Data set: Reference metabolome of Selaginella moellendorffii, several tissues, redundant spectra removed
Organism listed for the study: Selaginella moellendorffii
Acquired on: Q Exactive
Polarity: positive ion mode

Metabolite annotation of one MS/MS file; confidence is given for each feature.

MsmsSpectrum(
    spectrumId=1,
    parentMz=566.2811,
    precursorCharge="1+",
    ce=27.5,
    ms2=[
    (123.081, 100, "C8H11O+"),
    (85.029, 49, "C4H5O2+"),
    (225.149, 44, "C13H21O3+"),
    (145.050, 16, "C6H9O4+"),
    (127.039, 12, "C6H7O3+"),
    (97.029, 12, "C5H5O2+"),
    (325.113, 9, "C12H21O10+"),
    (151.112, 9, "C10H15O+"),
    (181.123, 6, "C11H17O2+"),
    (69.034, 5, "C4H5O+"),
    (163.060, 5, "C6H11O5+"),
    (207.138, 5, "C13H19O2+"),
    (121.102, 4, "C9H13+")
]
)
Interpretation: Ion C25H44NO13+, likely [M+NH4]+ of C25H40O13; structure open.

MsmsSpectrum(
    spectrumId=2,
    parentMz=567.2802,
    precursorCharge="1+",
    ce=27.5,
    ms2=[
    (165.091, 100, "C10H13O2+"),
    (301.216, 46, "C20H29O2+"),
    (205.123, 39, "C13H17O2+"),
    (123.117, 27, "C9H15+"),
    (85.029, 13, "C4H5O2+"),
    (319.225, 9),
    (163.075, 8, "C10H11O2+"),
    (127.039, 8, "C6H7O3+"),
    (191.107, 8, "C12H15O2+"),
    (81.071, 7, "C6H9+"),
    (95.086, 7, "C7H11+"),
    (109.102, 6, "C8H13+"),
    (69.034, 6, "C4H5O+"),
    (231.138, 5, "C15H19O2+"),
    (81.034, 5, "C5H5O+"),
    (105.019, 5, "C3H5O4+"),
    (109.029, 5, "C6H5O2+"),
    (123.044, 5, "C7H7O2+"),
    (97.029, 5, "C5H5O2+"),
    (179.107, 5, "C11H15O2+"),
    (137.133, 4, "C10H17+"),
    (259.207, 4, "C18H27O+")
]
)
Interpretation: Ion C29H43O11+, likely [M+H]+ of C29H42O11; structure open. Likely class: Prenol lipids.

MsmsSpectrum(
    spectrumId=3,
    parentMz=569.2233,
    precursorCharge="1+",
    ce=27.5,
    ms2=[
    (193.086, 100, "C11H13O3+"),
    (211.097, 96, "C11H15O4+"),
    (407.170, 16, "C21H27O8+ loss of C6H10O5"),
    (133.065, 14, "C9H9O+"),
    (165.091, 14, "C10H13O2+"),
    (167.070, 13, "C9H11O3+"),
    (105.070, 11, "C8H9+"),
    (151.039, 9, "C8H7O3+"),
    (150.068, 8),
    (357.133, 8, "C20H21O6+"),
    (205.086, 6, "C12H13O3+"),
    (151.076, 6, "C9H11O2+"),
    (137.060, 5, "C8H9O2+"),
    (179.070, 4, "C10H11O3+")
]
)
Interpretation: Ion C27H37O13+; neutral C27H36O13, RDBE 10; structure open.

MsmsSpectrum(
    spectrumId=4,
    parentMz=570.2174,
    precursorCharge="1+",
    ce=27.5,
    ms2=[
    (201.055, 100, "C12H9O3+"),
    (355.117, 28),
    (325.107, 28),
    (137.060, 27, "C8H9O2+"),
    (219.065, 22, "C12H11O4+"),
    (163.076, 20, "C10H11O2+"),
    (343.118, 20, "C19H19O6+"),
    (131.049, 15, "C9H7O+"),
    (323.091, 12),
    (147.044, 12, "C9H7O2+"),
    (307.096, 11),
    (373.128, 10, "C20H21O7+ loss of C6H15NO6"),
    (162.067, 10, "C10H10O2+•"),
    (265.085, 10),
    (293.080, 9, "C18H13O4+"),
    (161.060, 8, "C10H9O2+"),
    (175.039, 7, "C10H7O3+"),
    (119.049, 6, "C8H7O+"),
    (173.060, 6, "C11H9O2+"),
    (305.081, 5, "C19H13O4+"),
    (85.029, 5, "C4H5O2+"),
    (337.108, 5)
]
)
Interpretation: Ion C26H36NO13+, likely [M+NH4]+ of C26H32O13; structure open.
Chance of each structure for C26H32O13 [M+NH4]+: COc1cc(C=CC(=O)O)ccc1OC(CO)C(O)c1ccc(OC2OC(CO)C(O)C(O)C2O)c(OC)c1: 0.08 | COc1cc(C(OC2OC(CO)C(O)C(O)C2O)C(CO)Oc2ccc(C=CC(=O)O)cc2OC)ccc1O (in silico): 0.05 | other: 0.87

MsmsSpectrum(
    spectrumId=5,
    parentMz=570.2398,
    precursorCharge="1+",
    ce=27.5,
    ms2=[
    (85.029, 100, "C4H5O2+"),
    (127.039, 49, "C6H7O3+"),
    (105.019, 35, "C3H5O4+"),
    (97.029, 23, "C5H5O2+"),
    (141.018, 21, "C6H5O4+"),
    (109.029, 21, "C6H5O2+"),
    (231.050, 20, "C9H11O7+"),
    (87.008, 20, "C3H3O3+"),
    (249.061, 18, "C9H13O8+"),
    (69.034, 15, "C4H5O+"),
    (145.050, 14, "C6H9O4+"),
    (69.071, 12, "C5H9+"),
    (81.034, 10, "C5H5O+"),
    (159.029, 9, "C6H7O5+"),
    (407.081, 8),
    (389.072, 8),
    (99.044, 7, "C5H7O2+"),
    (189.039, 6, "C7H9O6+"),
    (261.060, 6),
    (129.019, 5, "C5H5O4+"),
    (425.091, 5),
    (273.060, 4),
    (570.235, 4, "C23H40NO15+ (precursor)"),
    (303.072, 4, "C12H15O9+")
]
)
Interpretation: Ion C23H40NO15+, likely [M+NH4]+ of C23H36O15; structure open.

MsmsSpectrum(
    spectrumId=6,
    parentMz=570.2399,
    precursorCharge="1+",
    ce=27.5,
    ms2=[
    (85.029, 100, "C4H5O2+"),
    (127.039, 44, "C6H7O3+"),
    (105.019, 33, "C3H5O4+"),
    (231.050, 19, "C9H11O7+"),
    (97.029, 19, "C5H5O2+"),
    (141.018, 19, "C6H5O4+"),
    (109.029, 18, "C6H5O2+"),
    (87.008, 17, "C3H3O3+"),
    (249.061, 14, "C9H13O8+"),
    (69.034, 14, "C4H5O+"),
    (145.049, 14, "C6H9O4+"),
    (69.071, 10, "C5H9+"),
    (407.083, 10),
    (389.071, 9),
    (159.029, 8, "C6H7O5+"),
    (81.034, 8, "C5H5O+"),
    (99.045, 7, "C5H7O2+"),
    (261.061, 7, "C10H13O8+"),
    (129.018, 5, "C5H5O4+"),
    (73.029, 5, "C3H5O2+"),
    (103.039, 5, "C4H7O3+"),
    (189.039, 5, "C7H9O6+")
]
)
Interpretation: Ion C23H40NO15+, likely [M+NH4]+ of C23H36O15; structure open.

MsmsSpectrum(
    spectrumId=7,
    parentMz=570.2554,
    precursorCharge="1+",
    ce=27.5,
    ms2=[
    (361.165, 100, "C20H25O6+"),
    (181.086, 32, "C10H13O3+"),
    (189.091, 27, "C12H13O2+"),
    (167.070, 20, "C9H11O3+"),
    (373.165, 11, "C21H25O6+ loss of C6H15NO6"),
    (161.060, 10, "C10H9O2+"),
    (285.112, 9, "C17H17O4+"),
    (163.075, 8, "C10H11O2+"),
    (257.117, 8, "C16H17O3+"),
    (315.123, 7, "C18H19O5+"),
    (151.075, 7, "C9H11O2+"),
    (157.065, 7, "C11H9O+"),
    (72.081, 6),
    (177.091, 6, "C11H13O2+"),
    (70.066, 6),
    (161.096, 6, "C11H13O+"),
    (343.155, 6, "C20H23O5+"),
    (191.070, 5, "C11H11O3+"),
    (163.039, 5, "C9H7O3+"),
    (137.060, 5, "C8H9O2+"),
    (207.102, 5, "C12H15O3+"),
    (253.086, 5, "C16H13O3+"),
    (107.050, 5, "C7H7O+"),
    (317.139, 4, "C18H21O5+"),
    (225.092, 4, "C15H13O2+")
]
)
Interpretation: The ion is C27H40NO12+. Likely class: 2-arylbenzofuran flavonoids.

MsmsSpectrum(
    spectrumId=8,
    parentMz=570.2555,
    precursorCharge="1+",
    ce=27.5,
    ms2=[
    (361.165, 100, "C20H25O6+"),
    (181.086, 33, "C10H13O3+"),
    (189.091, 27, "C12H13O2+"),
    (167.070, 24, "C9H11O3+"),
    (161.060, 13, "C10H9O2+"),
    (285.112, 12, "C17H17O4+"),
    (373.164, 11),
    (163.076, 7, "C10H11O2+"),
    (177.091, 7, "C11H13O2+"),
    (175.076, 6, "C11H11O2+"),
    (157.065, 6, "C11H9O+"),
    (315.123, 6, "C18H19O5+"),
    (70.066, 6),
    (283.097, 6, "C17H15O4+"),
    (137.060, 5, "C8H9O2+"),
    (107.050, 5, "C7H7O+"),
    (72.082, 5),
    (121.065, 5, "C8H9O+"),
    (151.075, 5, "C9H11O2+"),
    (253.086, 5, "C16H13O3+"),
    (343.154, 5, "C20H23O5+"),
    (225.091, 5, "C15H13O2+"),
    (257.117, 5, "C16H17O3+"),
    (191.070, 5, "C11H11O3+")
]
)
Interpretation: The ion is C27H40NO12+. Likely class: 2-arylbenzofuran flavonoids.

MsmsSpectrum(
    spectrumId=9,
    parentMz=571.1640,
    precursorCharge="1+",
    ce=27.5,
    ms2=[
    (571.164, 100, "C23H32NaO15+ (precursor)"),
    (347.095, 12, "C12H20NaO10+"),
    (203.054, 4, "C6H12NaO6+"),
    (259.079, 4, "C9H16NaO7+"),
    (331.101, 2, "C12H20NaO9+"),
    (246.051, 2, "C11H11NaO5+•"),
    (185.042, 2, "C6H10NaO5+"),
    (207.066, 2),
    (169.047, 1, "C6H10NaO4+"),
    (72.082, 1),
    (245.064, 1, "C8H14NaO7+"),
    (175.039, 1, "C10H7O3+"),
    (201.038, 1, "C6H10NaO6+"),
    (174.806, 1)
]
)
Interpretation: Level 3: related to the [M+Na]+ ion of 3-[4-(beta-D-Glucopyranosyloxy)-3,5-dimethoxyphenyl]-2-propen-1-yl beta-D-glucopyranoside, COc1cc(C=CCOC2OC(CO)C(O)C(O)C2O)cc(OC)c1OC1OC(CO)C(O)C(O)C1O, with +O -H2 (+13.9793 Da). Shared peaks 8, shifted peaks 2. Formula C23H32O15, [M+Na]+. The scaffold is a hypothesis.

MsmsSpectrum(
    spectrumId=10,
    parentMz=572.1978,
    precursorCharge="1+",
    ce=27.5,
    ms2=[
    (186.092, 100, "C12H12NO+"),
    (144.081, 92, "C10H10N+"),
    (204.102, 71, "C12H14NO2+"),
    (392.134, 59, "C19H22NO8+ loss of C6H12O6"),
    (158.097, 49, "C11H12N+"),
    (85.029, 44, "C4H5O2+"),
    (127.039, 28, "C6H7O3+"),
    (162.092, 22, "C10H12NO+"),
    (363.171, 20),
    (105.019, 15, "C3H5O4+"),
    (97.029, 14, "C5H5O2+"),
    (184.076, 14, "C12H10NO+"),
    (69.034, 14, "C4H5O+"),
    (410.144, 13, "C16H26O12+•"),
    (554.189, 13, "C25H32NO13+ loss of H2O"),
    (81.034, 12, "C5H5O+"),
    (87.009, 11, "C3H3O3+"),
    (109.029, 11, "C6H5O2+"),
    (156.081, 10, "C11H10N+"),
    (374.123, 9, "C19H20NO7+ loss of C6H14O7"),
    (252.103, 9, "C16H14NO2+"),
    (181.086, 9, "C10H13O3+"),
    (168.080, 9, "C12H10N+"),
    (362.169, 8),
    (167.071, 7, "C9H11O3+"),
    (228.102, 7, "C14H14NO2+"),
    (145.050, 7, "C6H9O4+"),
    (361.167, 7),
    (306.134, 7, "C16H20NO5+"),
    (193.086, 6, "C11H13O3+"),
    (159.029, 6, "C6H7O5+"),
    (210.092, 6, "C14H12NO+")
]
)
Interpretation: The ion is C25H34NO14+.

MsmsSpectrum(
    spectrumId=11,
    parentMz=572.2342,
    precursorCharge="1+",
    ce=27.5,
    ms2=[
    (345.133, 100, "C19H21O6+"),
    (161.060, 92, "C10H9O2+"),
    (203.070, 89, "C12H11O3+"),
    (285.112, 81, "C17H17O4+"),
    (327.123, 61),
    (137.060, 50, "C8H9O2+"),
    (221.080, 32),
    (149.060, 27, "C9H9O2+"),
    (253.086, 21, "C16H13O3+"),
    (297.112, 20, "C18H17O4+"),
    (233.080, 17),
    (357.134, 17),
    (325.107, 15),
    (175.075, 12, "C11H11O2+"),
    (309.112, 11, "C19H17O4+"),
    (162.067, 10, "C10H10O2+•"),
    (133.065, 10, "C9H9O+"),
    (267.101, 9),
    (195.066, 9, "C10H11O4+"),
    (147.044, 9, "C9H7O2+"),
    (339.122, 8),
    (179.070, 8, "C10H11O3+"),
    (295.096, 7),
    (119.049, 7, "C8H7O+"),
    (85.029, 7, "C4H5O2+"),
    (131.049, 6, "C9H7O+"),
    (221.059, 6, "C15H9O2+"),
    (191.070, 6, "C11H11O3+"),
    (277.087, 6, "C18H13O3+"),
    (225.091, 5, "C15H13O2+"),
    (105.070, 5, "C8H9+"),
    (307.097, 5, "C19H15O4+"),
    (163.075, 4, "C10H11O2+")
]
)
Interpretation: Ion C26H38NO13+, likely [M+NH4]+ of C26H34O13; structure open.

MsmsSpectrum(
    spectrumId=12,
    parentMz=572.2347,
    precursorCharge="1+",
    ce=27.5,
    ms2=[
    (345.133, 100, "C19H21O6+"),
    (285.112, 95, "C17H17O4+"),
    (161.060, 85, "C10H9O2+"),
    (203.070, 77, "C12H11O3+"),
    (327.122, 62),
    (137.060, 56, "C8H9O2+"),
    (221.081, 31, "C12H13O4+"),
    (253.086, 26, "C16H13O3+"),
    (149.060, 23, "C9H9O2+"),
    (233.081, 17, "C13H13O4+"),
    (167.070, 14, "C9H11O3+"),
    (267.101, 14, "C17H15O3+"),
    (175.075, 14, "C11H11O2+"),
    (325.107, 13),
    (297.113, 12, "C18H17O4+"),
    (357.133, 11),
    (162.068, 11, "C10H10O2+•"),
    (339.123, 11),
    (147.044, 11, "C9H7O2+"),
    (133.065, 10, "C9H9O+"),
    (309.113, 10, "C19H17O4+"),
    (179.070, 9, "C10H11O3+"),
    (163.075, 9, "C10H11O2+"),
    (221.059, 9, "C15H9O2+"),
    (375.182, 9, "C21H27O6+ loss of C5H11NO7"),
    (119.049, 8, "C8H7O+"),
    (265.086, 5, "C17H13O3+"),
    (131.049, 5, "C9H7O+"),
    (277.086, 5, "C18H13O3+"),
    (225.093, 5),
    (191.071, 5, "C11H11O3+"),
    (295.098, 5, "C18H15O4+"),
    (393.117, 4),
    (153.055, 4, "C8H9O3+"),
    (193.086, 4, "C11H13O3+")
]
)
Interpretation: Ion C26H38NO13+, likely [M+NH4]+ of C26H34O13; structure open.

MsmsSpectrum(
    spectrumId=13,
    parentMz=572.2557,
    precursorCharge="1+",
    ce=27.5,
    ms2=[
    (85.029, 100, "C4H5O2+"),
    (127.039, 80, "C6H7O3+"),
    (105.019, 74, "C3H5O4+"),
    (109.102, 71, "C8H13+"),
    (572.262, 49, "C23H42NO15+ (precursor)"),
    (97.029, 42, "C5H5O2+"),
    (67.055, 40, "C5H7+"),
    (222.113, 38, "C12H16NO3+"),
    (109.029, 34, "C6H5O2+"),
    (87.008, 32, "C3H3O3+"),
    (249.060, 30, "C9H13O8+"),
    (231.050, 30, "C9H11O7+"),
    (69.034, 28, "C4H5O+"),
    (145.050, 21, "C6H9O4+"),
    (127.112, 18, "C8H15O+"),
    (85.065, 18, "C5H9O+"),
    (339.144, 17),
    (375.165, 15, "C17H27O9+ loss of C6H15NO6"),
    (357.153, 14),
    (70.066, 13),
    (99.044, 13, "C5H7O2+"),
    (72.082, 12),
    (81.034, 12, "C5H5O+"),
    (163.040, 7, "C9H7O3+"),
    (165.055, 6, "C9H9O3+"),
    (393.174, 6),
    (71.050, 6, "C4H7O+"),
    (107.086, 5, "C8H11+"),
    (123.044, 5, "C7H7O2+"),
    (131.049, 4, "C9H7O+"),
    (159.029, 4, "C6H7O5+"),
    (81.071, 4, "C6H9+")
]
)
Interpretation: The ion is C23H42NO15+.

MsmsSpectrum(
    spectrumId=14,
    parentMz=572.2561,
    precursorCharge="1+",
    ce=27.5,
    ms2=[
    (85.029, 100, "C4H5O2+"),
    (127.039, 47, "C6H7O3+"),
    (105.019, 33, "C3H5O4+"),
    (97.029, 24, "C5H5O2+"),
    (231.050, 23, "C9H11O7+"),
    (87.008, 22, "C3H3O3+"),
    (141.018, 20, "C6H5O4+"),
    (109.029, 20, "C6H5O2+"),
    (249.060, 15, "C9H13O8+"),
    (69.034, 15, "C4H5O+"),
    (145.050, 13, "C6H9O4+"),
    (81.034, 11, "C5H5O+"),
    (407.083, 10),
    (159.029, 9, "C6H7O5+"),
    (214.181, 9, "C12H24NO2+"),
    (99.045, 9, "C5H7O2+"),
    (389.072, 7),
    (384.250, 6),
    (129.018, 6, "C5H5O4+"),
    (554.380, 6),
    (103.040, 6, "C4H7O3+"),
    (261.060, 6, "C10H13O8+"),
    (189.040, 5, "C7H9O6+"),
    (213.040, 5, "C9H9O6+"),
    (303.071, 4, "C12H15O9+"),
    (425.090, 4),
    (167.070, 4, "C9H11O3+"),
    (273.060, 4, "C11H13O8+")
]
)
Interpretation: Ion C23H42NO15+, likely [M+NH4]+ of C23H38O15; structure open.

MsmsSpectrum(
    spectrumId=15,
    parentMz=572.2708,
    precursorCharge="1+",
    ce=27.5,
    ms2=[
    (167.070, 100, "C9H11O3+"),
    (211.097, 22, "C11H15O4+")
]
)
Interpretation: Ion C27H42NO12+, likely [M+NH4]+ of C27H38O12; structure open. Likely class: Lignan glycosides.

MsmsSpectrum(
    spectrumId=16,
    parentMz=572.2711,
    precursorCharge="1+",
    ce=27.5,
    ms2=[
    (137.060, 100, "C8H9O2+"),
    (181.086, 17, "C10H13O3+"),
    (163.075, 5, "C10H11O2+")
]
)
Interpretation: Ion C27H42NO12+, likely [M+NH4]+ of C27H38O12; structure open. Likely class: Lignan glycosides.
Chance of each structure for C27H38O12 [M+NH4]+: COc1cc(CC(CO)Oc2c(OC)cc(CCCO)cc2OC)ccc1OC1OC(CO)C(O)C(O)C1O (in silico): 0.15 | COc1cc(CC(COC2OC(CO)C(O)C(O)C2O)Oc2c(OC)cc(CCCO)cc2OC)ccc1O (in silico): 0.03 | other: 0.82

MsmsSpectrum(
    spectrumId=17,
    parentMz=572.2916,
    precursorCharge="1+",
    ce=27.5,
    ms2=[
    (97.029, 100, "C5H5O2+"),
    (85.029, 54, "C4H5O2+"),
    (73.029, 41, "C3H5O2+"),
    (69.071, 39, "C5H9+"),
    (115.039, 37, "C5H7O3+"),
    (295.102, 35, "C11H19O9+"),
    (69.034, 31, "C4H5O+"),
    (186.091, 21, "C12H12NO+"),
    (187.097, 17, "C9H15O4+"),
    (127.039, 17, "C6H7O3+"),
    (57.034, 16, "C3H5O+"),
    (145.050, 16, "C6H9O4+"),
    (111.117, 12, "C8H15+"),
    (160.076, 11, "C10H10NO+"),
    (229.071, 11, "C10H13O6+"),
    (211.060, 11, "C10H11O5+"),
    (163.039, 9, "C9H7O3+"),
    (259.081, 9, "C11H15O7+"),
    (218.141, 9),
    (170.096, 9, "C12H12N+"),
    (133.050, 8, "C5H9O4+"),
    (163.060, 8, "C6H11O5+"),
    (265.092, 7, "C10H17O8+"),
    (188.103, 7),
    (61.029, 5, "C2H5O2+"),
    (219.144, 5)
]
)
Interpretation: The ion is C24H46NO14+.

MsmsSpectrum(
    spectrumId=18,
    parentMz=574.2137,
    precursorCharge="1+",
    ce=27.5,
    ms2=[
    (161.060, 100, "C10H9O2+"),
    (162.068, 78, "C10H10O2+•"),
    (133.065, 39, "C9H9O+"),
    (147.044, 39, "C9H7O2+"),
    (197.045, 31, "C9H9O5+"),
    (119.049, 25, "C8H7O+"),
    (327.086, 25),
    (105.070, 21, "C8H9+"),
    (137.060, 20, "C8H9O2+"),
    (179.070, 20, "C10H11O3+"),
    (149.060, 14, "C9H9O2+"),
    (359.113, 14),
    (151.075, 11, "C9H11O2+"),
    (91.055, 8, "C7H7+"),
    (347.113, 7, "C18H19O7+"),
    (121.065, 5, "C8H9O+"),
    (150.068, 4),
    (169.049, 4, "C8H9O4+")
]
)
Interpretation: Ion C25H36NO14+, likely [M+NH4]+ of C25H32O14; structure open.
